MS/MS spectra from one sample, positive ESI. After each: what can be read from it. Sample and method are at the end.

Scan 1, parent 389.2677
81.0701   28 C6H9+, 95.0855   26 C7H11+, 105.0699   28 C8H9+
107.0853   31 C8H11+, 133.1013   25 C10H13+, 145.1012   33 C11H13+
147.1171   27 C11H15+, 159.1162   36 C12H15+, 173.1328   23 C13H17+
253.1939   40, 255.2104   70, 353.2467   87 C24H33O2+
371.2575   100 C24H35O3+, 389.2674   50 C24H37O4+ (precursor)
Best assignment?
Level 3: related to the [M+H-H2O]+ ion of cholic acid, CC(CCC(=O)O)C1CCC2C3C(O)CC4CC(O)CCC4(C)C3CC(O)C12C, with -H2 (-2.0157 Da). (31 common, 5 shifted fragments) Ion formula C24H37O4+. The link is tentative. Eluted at 338 s.

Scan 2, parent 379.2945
67.0542   28 C5H7+, 69.0699   8 C5H9+, 72.0807   43 C4H10N+
81.0697   20 C6H9+, 105.0697   6 C8H9+, 129.0698   7 C10H9+
147.0802   14 C10H11O+, 163.0754   9 C10H11O2+, 175.0751   6 C11H11O2+
175.1115   6 C12H15O+, 245.1890   8 C17H25O+, 344.2574   22 C22H34NO2+
361.2838   100 C22H37N2O2+, 379.2946   36 C22H39N2O3+ (precursor)
Identity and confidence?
C22H39N2O3+; most likely C22H38N2O3 as [M+H]+. No structure assigned. Confidence 0.74. Eluted at 339 s.

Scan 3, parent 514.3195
81.0696   14 C6H9+, 105.0698   14 C8H9+, 119.0854   15 C9H11+
124.0426   100 C3H10NO2S+, 137.0596   19 C8H9O2+, 159.1166   15 C12H15+
177.0910   17 C11H13O2+, 209.1320   24 C16H17+, 227.1425   14 C16H19O+
303.1950   24 C19H27O3+, 319.2415   21 C24H31+, 337.2518   52 C24H33O+
460.2869   73 C27H42NO3S+, 478.2976   64 C27H44NO4S+
Which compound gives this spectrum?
C27H48NO6S+; most likely C27H47NO6S as [M+H]+. No structure assigned. Confidence 0.95. Eluted at 344 s.
Chance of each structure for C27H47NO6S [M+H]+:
  CC(CCC(=O)NCCS(C)(=O)=O)C1CCC2C3C(O)CC4CC(O)CCC4(C)C3CC(O)C12C: 45%
  CC(CCC(=O)NCCS(C)(=O)=O)C1CCC2C3C(O)C(O)C4CC(O)CCC4(C)C3CCC12C (in silico): 4%
  other: 51%

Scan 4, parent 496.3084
81.0697   12 C6H9+, 105.0698   13 C8H9+, 107.0854   11 C8H11+
124.0426   100 C3H10NO2S+, 145.1008   11 C11H13+, 157.1009   11 C12H13+
159.1166   12 C12H15+, 199.1475   11 C15H19+, 209.1320   16 C16H17+
213.1633   11 C16H21+, 319.2414   20 C24H31+, 337.2517   40 C24H33O+
460.2868   62 C27H42NO3S+, 478.2974   24 C27H44NO4S+
Identity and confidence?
Ion formula C27H46NO5S+; adduct and structure open. Likely class: Steroids and steroid derivatives. Confidence 0.99. Eluted at 345 s.

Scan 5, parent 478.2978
81.0697   13 C6H9+, 95.0854   14 C7H11+, 105.0699   16 C8H9+
107.0854   13 C8H11+, 124.0426   96 C3H10NO2S+, 145.1010   13 C11H13+
157.1009   13 C12H13+, 159.1165   14 C12H15+, 209.1321   32 C16H17+
227.1428   15 C16H19O+, 319.2416   28 C24H31+, 337.2515   67 C24H33O+
460.2870   100 C27H42NO3S+, 478.2984   15 C27H44NO4S+ (precursor)
What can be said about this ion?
Level 3: related to the [M+H-2H2O]+ ion of Taurocholic acid, CC(CCC(=O)NCCS(=O)(=O)O)C1CCC2C3C(O)CC4CC(O)CCC4(C)C3CC(O)C12C, with +CH2 -O (-1.9793 Da). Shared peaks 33, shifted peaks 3. That gives C27H44NO4S+. Treat the relationship as a lead only. May be an in-source fragment of scan 3. Eluted at 346 s.

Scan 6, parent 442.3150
55.0545   5 C4H7+, 60.0809   17 C3H10N+, 67.0543   7 C5H7+
79.0542   6 C6H7+, 81.0698   9 C6H9+, 85.0283   88 C4H5O2+
93.0697   6 C7H9+, 95.0854   7 C7H11+, 107.0854   5 C8H11+
121.1012   9 C9H13+, 135.1170   6 C10H15+, 263.2006   6 C17H27O2+
365.2321   6 C21H33O5+, 442.3155   100 C24H44NO6+ (precursor)
Which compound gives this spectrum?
CAR 17:2;O2, C24H43NO6, [M+H]+; acylcarnitine by its class-specific fragments. Eluted at 347 s.

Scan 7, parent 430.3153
55.0544   4 C4H7+, 60.0809   14 C3H10N+, 67.0542   4 C5H7+
81.0697   8 C6H9+, 85.0283   100 C4H5O2+, 95.0854   6 C7H11+
121.1010   4 C9H13+, 228.0477   8, 287.2212   11 C16H31O4+
430.3153   82 C23H44NO6+ (precursor)
Best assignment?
Level 3: CAR 16:1;O2 | C23H43NO6 | [M+H]+. Eluted at 347 s.

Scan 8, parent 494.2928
81.0697   11 C6H9+, 97.0647   29, 105.0695   14 C8H9+
119.0852   11 C9H11+, 124.0426   100 C3H10NO2S+, 133.1011   12 C10H13+
145.1011   14 C11H13+, 157.1013   12 C12H13+, 159.1163   15 C12H15+
177.1266   15, 335.2365   35 C24H31O+, 353.2465   34 C24H33O2+
458.2707   16 C27H40NO3S+, 476.2823   88 C27H42NO4S+
What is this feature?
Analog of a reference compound (CC(CCC(=O)NCCS(=O)(=O)O)C1CCC2C3C=CC4CC(=O)CCC4(C)C3CC(O)C12C); mass difference -1.9793, +CH2 -O. (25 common, 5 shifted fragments) Likely C27H43NO5S, observed as [M+H]+. Treat the relationship as a lead only. Eluted at 349 s.

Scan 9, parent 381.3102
55.0544   11 C4H7+, 69.0699   26 C5H9+, 72.0807   39 C4H10N+
83.0853   11 C6H11+, 93.0700   8 C7H9+, 131.0858   7 C10H11+
135.0808   9 C9H11O+, 151.0751   13 C9H11O2+, 163.0757   14 C10H11O2+
275.2016   9, 292.2260   11 C18H30NO2+, 346.2732   22 C22H36NO2+
363.3000   100 C22H39N2O2+, 381.3106   40 C22H41N2O3+ (precursor)
What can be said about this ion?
Tentative composition C22H41N2O3+. Confidence 0.56. Eluted at 349 s.

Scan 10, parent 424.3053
67.0543   9 C5H7+, 81.0698   9 C6H9+, 91.0688   8
93.0699   10 C7H9+, 95.0856   11 C7H11+, 105.0699   9 C8H9+
107.0854   8 C8H11+, 145.1011   8 C11H13+, 157.1011   6 C12H13+
159.1169   10 C12H15+, 173.1330   6 C13H17+, 353.2461   37 C24H33O2+
371.2570   100 C24H35O3+, 424.3068   19 C24H42NO5+ (precursor)
Annotation?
Level 3: C24H38O5 | [M+NH4]+ | 3-Dehydrocholic acid or isomer | CC(CCC(=O)O)C1CCC2C3C(O)CC4CC(=O)CCC4(C)C3CC(O)C12C. Eluted at 351 s.

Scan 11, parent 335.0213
137.0230   7 C7H5O3+, 199.0753   13 C13H11O2+, 255.0646   100 C15H11O4+
335.0214   21 C15H11O7S+ (precursor)
Which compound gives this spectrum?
C15H11O7S+; most likely C15H10O7S as [M+H]+. No structure assigned. Likely class: Isoflavonoids. Confidence 0.99. Eluted at 351 s.
Chance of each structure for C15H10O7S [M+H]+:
  [3-(4-hydroxyphenyl)-4-oxochromen-7-yl] hydrogen sulfate, O=c1c(-c2ccc(O)cc2)coc2cc(OS(=O)(=O)O)ccc12: 19%
  Daidzein 4'-sulfate, O=c1c(-c2ccc(OS(=O)(=O)O)cc2)coc2cc(O)ccc12: 12%
  other: 69%

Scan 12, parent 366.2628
57.0337   4 C3H5O+, 60.0809   14 C3H10N+, 67.0542   7 C5H7+
79.0540   6 C6H7+, 81.0697   7 C6H9+, 85.0283   100 C4H5O2+
93.0697   6 C7H9+, 95.0854   6 C7H11+, 107.0855   5 C8H11+
366.2630   59 C21H36NO4+ (precursor)
Best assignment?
Ion formula C21H36NO4+; adduct and structure open. Confidence 1.00. Eluted at 353 s.

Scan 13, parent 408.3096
79.0541   8 C6H7+, 81.0698   16 C6H9+, 95.0855   13 C7H11+
105.0700   12 C8H9+, 107.0854   18 C8H11+, 119.0853   16 C9H11+
131.0854   8 C10H11+, 133.1010   11 C10H13+, 145.1009   14 C11H13+
159.1167   11 C12H15+, 213.1632   10 C16H21+, 337.2511   6 C24H33O+
355.2622   100 C24H35O2+, 373.2731   44 C24H37O3+
Which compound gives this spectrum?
Ion formula C24H42NO4+; adduct and structure open. Confidence 1.00. Eluted at 354 s.
Chance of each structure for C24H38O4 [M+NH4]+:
  Apocholic acid, CC(CCC(=O)O)C1CCC2=C3CCC4CC(O)CCC4(C)C3CC(O)C21C: 37%
  7alpha-hydroxy-3-oxo-5beta-cholan-24-oate, CC(CCC(=O)O)C1CCC2C3C(O)CC4CC(=O)CCC4(C)C3CCC12C: 7%
  other: 56%

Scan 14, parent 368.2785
55.0544   5 C4H7+, 60.0809   13 C3H10N+, 67.0542   5 C5H7+
69.0698   39 C5H9+, 81.0699   5 C6H9+, 85.0283   100 C4H5O2+
95.0854   7 C7H11+, 97.1011   5 C7H13+, 109.1010   9 C8H13+
171.0650   4 C8H11O4+, 368.2785   63 C21H38NO4+ (precursor)
Which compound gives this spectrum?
Level 3: CAR 14:2 | C21H37NO4 | [M+H]+. Eluted at 359 s.

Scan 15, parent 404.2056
69.0335   18 C4H5O+, 83.0489   7 C5H7O+, 85.0282   9 C4H5O2+
91.0636   4, 93.0698   22 C7H9+, 105.0698   100 C8H9+
121.0648   39 C8H9O+, 129.0546   4 C6H9O3+, 147.0651   7 C6H11O4+
197.0807   7 C10H13O4+, 267.1224   7 C14H19O5+
Identity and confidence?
C22H30NO6+; most likely C22H26O6 as [M+NH4]+. No structure assigned. Confidence 0.96. Eluted at 359 s.
Chance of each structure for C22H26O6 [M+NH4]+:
  Cc1ccc(C2OC3COC(c4ccc(C)cc4)OC3C(C(O)CO)O2)cc1: 47%
  Cc1ccc(C2OCC(C(O)C(O)C3COC(c4ccc(C)cc4)O3)O2)cc1: 9%
  Cc1ccccc1C1OC2COC(c3ccccc3C)OC2C(C(O)CO)O1: 4%
  Cc1ccc(C2OCC(C3OC(c4ccc(C)cc4)OC3C(O)CO)O2)cc1: 3%
  other: 37%

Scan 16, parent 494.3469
57.0337   5 C3H5O+, 60.0809   15 C3H10N+, 85.0283   100 C4H5O2+
123.0439   58 C7H7O2+, 333.2419   9 C21H33O3+, 435.2722   5 C25H39O6+
494.3467   74 C28H48NO6+ (precursor)
Annotation?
Level 3: CAR 21:4;O2 | C28H47NO6 | [M+H]+. Eluted at 361 s.

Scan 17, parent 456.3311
60.0809   18 C3H10N+, 67.0543   7 C5H7+, 79.0542   8 C6H7+
81.0697   9 C6H9+, 85.0283   100 C4H5O2+, 93.0698   9 C7H9+
95.0854   6 C7H11+, 107.0854   4 C8H11+, 121.1009   10 C9H13+
135.1170   5 C10H15+, 144.1019   5 C7H14NO2+, 277.2157   5 C18H29O2+
379.2477   4 C22H35O5+, 456.3309   94 C25H46NO6+ (precursor)
Best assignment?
Lipid: CAR 18:2;O2 (C25H45NO6, [M+H]+). Only the carbons, unsaturation and extra oxygens of the chain are known. Eluted at 361 s.

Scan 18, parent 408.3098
81.0697   10 C6H9+, 93.0696   9 C7H9+, 95.0854   9 C7H11+
105.0697   15 C8H9+, 107.0854   11 C8H11+, 119.0853   11 C9H11+
131.0851   8 C10H11+, 133.1011   11 C10H13+, 145.1006   8 C11H13+
147.1168   9 C11H15+, 159.1165   11 C12H15+, 213.1636   7 C16H21+
355.2621   100 C24H35O2+, 373.2730   50 C24H37O3+
Best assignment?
Ion formula C24H42NO4+; adduct and structure open. Confidence 1.00. Eluted at 362 s.
Chance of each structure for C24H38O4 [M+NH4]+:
  Apocholic acid, CC(CCC(=O)O)C1CCC2=C3CCC4CC(O)CCC4(C)C3CC(O)C21C: 37%
  7alpha-hydroxy-3-oxo-5beta-cholan-24-oate, CC(CCC(=O)O)C1CCC2C3C(O)CC4CC(=O)CCC4(C)C3CCC12C: 7%
  other: 56%

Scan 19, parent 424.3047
81.0697   17 C6H9+, 93.0699   12 C7H9+, 95.0854   25 C7H11+
105.0697   11 C8H9+, 107.0854   16 C8H11+, 109.1011   13
119.0854   18 C9H11+, 121.1010   11 C9H13+, 133.1012   15 C10H13+
145.1009   11 C11H13+, 159.1168   11 C12H15+, 353.2463   32 C24H33O2+
371.2572   100 C24H35O3+, 424.3045   11 C24H42NO5+ (precursor)
Annotation?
Neutral formula C24H38O5 ([M+NH4]+); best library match 3-Dehydrocholic acid, SMILES CC(CCC(=O)O)C1CCC2C3C(O)CC4CC(=O)CCC4(C)C3CC(O)C12C. Eluted at 364 s.

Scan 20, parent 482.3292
67.0542   12 C5H7+, 81.0698   14 C6H9+, 93.0700   13 C7H9+
95.0854   17 C7H11+, 98.0599   34 C5H8NO+, 107.0852   15 C8H11+
108.0476   100 C3H10NOS+, 133.1013   12 C10H13+, 339.2669   14 C24H35O+
382.3092   56 C26H40NO+, 400.3185   51, 446.3086   90 C27H44NO2S+
464.3186   72 C27H46NO3S+, 482.3313   11 C27H48NO4S+ (precursor)
Best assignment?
C27H48NO4S+; most likely C27H47NO4S as [M+H]+. No structure assigned. Confidence 0.94. Eluted at 364 s.
Chance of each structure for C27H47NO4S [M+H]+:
  CC(CCC(=O)NCCS(C)=O)C1CCC2C3C(O)CC4CC(O)CCC4(C)C3CCC12C: 27%
  CC(CCC(=O)NCCS(C)=O)C1CCC2C3CCC4CC(O)CCC4(C)C3CC(O)C12C: 11%
  CC(CCC(=O)NCCS(C)=O)C1CCC2C3CC(O)C4CC(O)CCC4(C)C3CCC12C (in silico): 6%
  other: 56%

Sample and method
Organism: Mus musculus
MS platform: Q Exactive
Material: cecum
Extract: 70% methanol
Study: BAAT knockout mouse metabolome
